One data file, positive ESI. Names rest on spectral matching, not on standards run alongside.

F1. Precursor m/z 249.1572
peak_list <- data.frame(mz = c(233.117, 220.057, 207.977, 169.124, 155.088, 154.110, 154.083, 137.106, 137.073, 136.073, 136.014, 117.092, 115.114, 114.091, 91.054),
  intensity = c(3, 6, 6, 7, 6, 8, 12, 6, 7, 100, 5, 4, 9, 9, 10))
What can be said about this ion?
Ion formula C12H22N2NaO2+; adduct and structure open. (p = 0.99). It comes off at 1.3 min.
Assigned peaks: m/z 114.091 C6H12NO+ | m/z 136.073 C6H11NNaO+ | m/z 137.073 C7H9N2O+ | m/z 154.083 C6H13NNaO2+ loss of C6H9N | m/z 169.124 C10H17O2+ loss of C2H5N2Na

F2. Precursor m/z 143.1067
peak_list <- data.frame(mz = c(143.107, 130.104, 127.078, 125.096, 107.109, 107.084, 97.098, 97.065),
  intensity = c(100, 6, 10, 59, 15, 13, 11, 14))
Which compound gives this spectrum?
C8H15O2+; most likely C8H14O2 as [M+H]+. No structure assigned. (p = 0.94). It comes off at 1.4 min.
Ranked candidates for C8H14O2 [M+H]+: gamma-Octanolactone, CCCCC1CCC(=O)O1: 10% | 3,6-Octanedione, CCC(=O)CCC(=O)CC: 4% | 6-methylheptane-2,5-dione, CC(=O)CCC(=O)C(C)C: 4% | 3-methylheptane-2,6-dione, CC(=O)CCC(C)C(C)=O: 3% | 2,5-Octanedione, CCCC(=O)CCC(C)=O: 3% | other: 76%
Assigned peaks: m/z 97.065 C6H9O+ loss of C2H6O | m/z 107.084 C8H11+ loss of 2 H2O | m/z 125.096 C8H13O+ loss of H2O | m/z 143.107 C8H15O2+ precursor

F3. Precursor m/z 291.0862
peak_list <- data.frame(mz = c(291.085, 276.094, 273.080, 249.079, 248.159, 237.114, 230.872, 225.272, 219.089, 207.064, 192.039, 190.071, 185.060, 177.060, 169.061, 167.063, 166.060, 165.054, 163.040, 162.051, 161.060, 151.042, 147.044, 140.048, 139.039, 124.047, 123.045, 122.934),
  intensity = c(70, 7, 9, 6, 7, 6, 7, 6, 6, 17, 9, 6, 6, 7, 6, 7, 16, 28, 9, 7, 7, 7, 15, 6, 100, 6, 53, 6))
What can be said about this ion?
Tentative: epicatechin (C15H14O6, [M+H]+), Oc1cc(O)c2c(c1)OC(c1ccc(O)c(O)c1)C(O)C2, or a close isomer. The spectrum does not separate it from 3`,4,4`,5,7-Pentahydroxyflavan (Oc1cc(O)c2c(c1)OC(c1ccc(O)c(O)c1)CC2O). Belongs to Phenylpropanoids and polyketides / Flavonoids. It comes off at 2.1 min.
Assigned peaks: m/z 123.045 C7H7O2+ | m/z 139.039 C7H7O3+ | m/z 147.044 C9H7O2+ | m/z 161.060 C10H9O2+ | m/z 163.040 C9H7O3+ | m/z 165.054 C9H9O3+ | m/z 207.064 C11H11O4+ loss of C4H4O2 | m/z 291.085 C15H15O6+ precursor

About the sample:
Source given for the study: Homo sapiens
Mass spectrometer: maXis
Time: Week 11
Method: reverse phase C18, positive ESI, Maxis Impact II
Material: shirt swab
Title: Lululemon clothes study
Tags: clothes, beauty
